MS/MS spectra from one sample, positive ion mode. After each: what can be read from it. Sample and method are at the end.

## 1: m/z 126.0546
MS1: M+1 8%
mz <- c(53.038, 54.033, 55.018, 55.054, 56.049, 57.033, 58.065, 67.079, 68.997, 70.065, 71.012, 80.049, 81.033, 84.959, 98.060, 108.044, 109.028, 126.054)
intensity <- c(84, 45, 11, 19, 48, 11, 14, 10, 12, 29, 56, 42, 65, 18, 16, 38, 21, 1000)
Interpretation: Composition C6H8NO2+; not identified further. tR 4.5 min. Collision energy 35.
Assigned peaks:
- m/z 126.054 precursor
- m/z 109.028 C6H5O2+ (NH3 lost)
- m/z 108.044 C6H6NO+ (H2O lost)
- m/z 98.060 C5H8NO+ (CO lost)
- m/z 81.033 C5H5O+ (CH3NO lost)
- m/z 80.049 C5H6N+ (CH2O2 lost)
- m/z 71.012 C3H3O2+ (C3H5N lost)
- m/z 70.065 C4H8N+ (C2O2 lost)
- m/z 68.997 C3HO2+ (C3H7N lost)
- m/z 57.033 C3H5O+ (C3H3NO lost)
- m/z 56.049 C3H6N+ (C3H2O2 lost)
- m/z 55.054 C4H7+ (C2HNO2 lost)
- m/z 55.018 C3H3O+ (C3H5NO lost)
- m/z 54.033 C3H4N+ (C3H4O2 lost)
- m/z 53.038 C4H5+ (C2H3NO2 lost)

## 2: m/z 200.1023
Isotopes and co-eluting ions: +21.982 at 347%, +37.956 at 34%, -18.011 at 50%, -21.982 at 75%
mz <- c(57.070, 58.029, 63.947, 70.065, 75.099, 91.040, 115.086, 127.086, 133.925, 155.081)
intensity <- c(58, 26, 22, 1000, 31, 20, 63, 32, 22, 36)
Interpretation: Likely formula C8H13N3O3 ([M+H]+, ion C8H14N3O3+). Likely class: Carboxylic acids and derivatives. tR 4.5 min. Collision energy 35.
Assigned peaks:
- m/z 115.086 C5H11N2O+ (C3H3NO2 lost)
- m/z 70.065 C4H8N+
- m/z 57.070 C4H9+
Possible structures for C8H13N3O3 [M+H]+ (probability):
- 1-(2-formamidoacetyl)pyrrolidine-2-carboxamide, NC(=O)C1CCCN1C(=O)CNC=O: 42%
- not listed: 58%

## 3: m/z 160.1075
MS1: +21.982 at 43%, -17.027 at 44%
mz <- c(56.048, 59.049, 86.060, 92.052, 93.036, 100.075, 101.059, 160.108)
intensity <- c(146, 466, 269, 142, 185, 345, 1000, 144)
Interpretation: Likely formula C6H13N3O2 ([M+H]+, ion C6H14N3O2+). tR 4.5 min. Collision energy 35.
Assigned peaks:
- m/z 160.108 precursor
- m/z 101.059 C5H9O2+ (CH5N3 lost)
- m/z 100.075 C5H10NO+ (CH4N2O lost)
- m/z 86.060 C4H8NO+ (C2H6N2O lost)
- m/z 59.049 C3H7O+
Possible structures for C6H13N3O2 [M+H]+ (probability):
- delta-guanidinovaleric acid, N=C(N)NCCCCC(=O)O: 13%
- not listed: 87%

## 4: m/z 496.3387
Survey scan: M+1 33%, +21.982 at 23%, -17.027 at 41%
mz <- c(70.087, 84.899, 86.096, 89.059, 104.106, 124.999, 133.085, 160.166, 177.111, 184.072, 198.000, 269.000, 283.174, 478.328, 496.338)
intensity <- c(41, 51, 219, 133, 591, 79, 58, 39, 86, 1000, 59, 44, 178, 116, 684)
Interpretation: Lipid: LPC 16:0 (C24H50NO7P, [M+H]+). tR 4.5 min. Collision energy 35.
Assigned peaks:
- m/z 496.338 precursor
- m/z 478.328 C24H49NO6P+ (H2O lost)
- m/z 184.072 C5H15NO4P+
- m/z 124.999 C2H6O4P+
- m/z 104.106 C5H14NO+
- m/z 86.096 C5H12N+

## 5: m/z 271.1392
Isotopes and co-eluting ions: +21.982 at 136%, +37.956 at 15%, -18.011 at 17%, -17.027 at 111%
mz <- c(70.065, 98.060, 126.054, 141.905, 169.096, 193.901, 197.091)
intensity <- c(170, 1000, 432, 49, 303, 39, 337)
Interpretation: Likely formula C11H18N4O4 ([M+H]+, ion C11H19N4O4+). Likely class: Carboxylic acids and derivatives. tR 4.5 min. Collision energy 35.
Assigned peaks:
- m/z 197.091 C9H13N2O3+ (C2H6N2O lost)
- m/z 169.096 C8H13N2O2+
- m/z 126.054 C6H8NO2+
- m/z 98.060 C5H8NO+
- m/z 70.065 C4H8N+
Possible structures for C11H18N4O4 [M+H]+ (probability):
- CC(NC(=O)C1CCCN1C=O)C(=O)NCC(N)=O (in silico): 15%
- not listed: 85%

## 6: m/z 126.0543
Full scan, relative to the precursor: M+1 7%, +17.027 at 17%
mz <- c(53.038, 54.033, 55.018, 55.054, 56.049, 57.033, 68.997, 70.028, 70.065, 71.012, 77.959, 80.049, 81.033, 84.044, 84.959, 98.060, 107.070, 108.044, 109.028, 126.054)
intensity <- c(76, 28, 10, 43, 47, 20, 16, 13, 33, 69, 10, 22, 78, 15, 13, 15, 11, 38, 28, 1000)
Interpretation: Composition C6H8NO2+; not identified further. tR 4.5 min. Collision energy 35.
Assigned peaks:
- m/z 126.054 precursor
- m/z 109.028 C6H5O2+ (NH3 lost)
- m/z 108.044 C6H6NO+ (H2O lost)
- m/z 98.060 C5H8NO+ (CO lost)
- m/z 84.044 C4H6NO+ (C2H2O lost)
- m/z 81.033 C5H5O+ (CH3NO lost)
- m/z 80.049 C5H6N+ (CH2O2 lost)
- m/z 71.012 C3H3O2+ (C3H5N lost)
- m/z 70.065 C4H8N+ (C2O2 lost)
- m/z 70.028 C3H4NO+ (C3H4O lost)
- m/z 68.997 C3HO2+ (C3H7N lost)
- m/z 57.033 C3H5O+ (C3H3NO lost)
- m/z 56.049 C3H6N+ (C3H2O2 lost)
- m/z 55.054 C4H7+ (C2HNO2 lost)
- m/z 55.018 C3H3O+ (C3H5NO lost)
- m/z 54.033 C3H4N+ (C3H4O2 lost)
- m/z 53.038 C4H5+ (C2H3NO2 lost)

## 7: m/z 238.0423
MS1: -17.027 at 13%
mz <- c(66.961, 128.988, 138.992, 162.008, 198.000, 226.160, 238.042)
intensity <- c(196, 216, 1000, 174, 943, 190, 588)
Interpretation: Unknown. tR 4.5 min. Collision energy 35.

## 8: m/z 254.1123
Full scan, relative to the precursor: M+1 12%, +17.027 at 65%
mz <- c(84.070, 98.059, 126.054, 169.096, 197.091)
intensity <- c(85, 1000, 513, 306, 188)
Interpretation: Composition C11H16N3O4+; not identified further. tR 4.5 min. Collision energy 35.
Assigned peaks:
- m/z 197.091 C9H13N2O3+ (C2H3NO lost)
- m/z 169.096 C8H13N2O2+ (C3H3NO2 lost)
- m/z 126.054 C6H8NO2+
- m/z 98.059 C5H8NO+

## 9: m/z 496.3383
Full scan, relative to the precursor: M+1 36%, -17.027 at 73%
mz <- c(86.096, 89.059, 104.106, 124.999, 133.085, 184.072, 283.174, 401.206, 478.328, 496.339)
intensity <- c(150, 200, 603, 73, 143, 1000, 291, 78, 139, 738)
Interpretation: Fragments are those of a lysophosphatidylcholine. Mass fits LPC 16:0, C24H50NO7P, as [M+H]+. tR 4.6 min. Collision energy 35.
Assigned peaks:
- m/z 496.339 precursor
- m/z 478.328 C24H49NO6P+ (H2O lost)
- m/z 184.072 C5H15NO4P+
- m/z 124.999 C2H6O4P+
- m/z 104.106 C5H14NO+
- m/z 86.096 C5H12N+

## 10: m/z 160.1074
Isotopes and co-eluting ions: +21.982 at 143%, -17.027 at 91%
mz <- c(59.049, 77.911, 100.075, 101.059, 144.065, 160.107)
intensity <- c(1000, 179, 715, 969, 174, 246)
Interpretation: Likely formula C6H13N3O2 ([M+H]+, ion C6H14N3O2+). tR 4.6 min. Collision energy 35.
Assigned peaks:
- m/z 160.107 precursor
- m/z 101.059 C5H9O2+ (CH5N3 lost)
- m/z 100.075 C5H10NO+ (CH4N2O lost)
- m/z 59.049 C3H7O+
Possible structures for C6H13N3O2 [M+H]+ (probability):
- delta-guanidinovaleric acid, N=C(N)NCCCCC(=O)O: 22%
- Guanidinobutyric acid methyl ester, COC(=O)CCCNC(=N)N: 6%
- not listed: 72%

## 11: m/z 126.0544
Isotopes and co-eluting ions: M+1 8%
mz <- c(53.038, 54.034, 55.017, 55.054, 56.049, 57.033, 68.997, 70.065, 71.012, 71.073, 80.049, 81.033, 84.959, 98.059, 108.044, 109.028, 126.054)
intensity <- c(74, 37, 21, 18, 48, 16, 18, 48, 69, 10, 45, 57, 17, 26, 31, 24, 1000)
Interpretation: Composition C6H8NO2+; not identified further. tR 4.6 min. Collision energy 35.
Assigned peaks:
- m/z 126.054 precursor
- m/z 109.028 C6H5O2+ (NH3 lost)
- m/z 108.044 C6H6NO+ (H2O lost)
- m/z 98.059 C5H8NO+ (CO lost)
- m/z 81.033 C5H5O+ (CH3NO lost)
- m/z 80.049 C5H6N+ (CH2O2 lost)
- m/z 71.012 C3H3O2+ (C3H5N lost)
- m/z 70.065 C4H8N+ (C2O2 lost)
- m/z 68.997 C3HO2+ (C3H7N lost)
- m/z 57.033 C3H5O+ (C3H3NO lost)
- m/z 56.049 C3H6N+ (C3H2O2 lost)
- m/z 55.054 C4H7+ (C2HNO2 lost)
- m/z 55.017 C3H3O+ (C3H5NO lost)
- m/z 54.034 C3H4N+ (C3H4O2 lost)
- m/z 53.038 C4H5+ (C2H3NO2 lost)

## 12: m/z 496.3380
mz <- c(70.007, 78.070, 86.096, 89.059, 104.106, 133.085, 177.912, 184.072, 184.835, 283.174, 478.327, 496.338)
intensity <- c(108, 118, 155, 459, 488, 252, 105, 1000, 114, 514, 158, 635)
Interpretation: Composition C24H51NO7P+; not identified further. Likely class: Glycerophospholipids. tR 4.6 min. Collision energy 35.
Assigned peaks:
- m/z 496.338 precursor
- m/z 478.327 C24H49NO6P+ (H2O lost)
- m/z 184.072 C5H15NO4P+
- m/z 104.106 C5H14NO+
- m/z 86.096 C5H12N+

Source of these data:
Organism: Homo sapiens
MS platform: Obitrap ID-X Tribrid
This injection: method: HILIC, positive ESI, metabolomics; material: tibial bone; time: 2-10 days (fresh, pre-placement); clinical group: deceased body donor; decomposition stage: Fresh
Data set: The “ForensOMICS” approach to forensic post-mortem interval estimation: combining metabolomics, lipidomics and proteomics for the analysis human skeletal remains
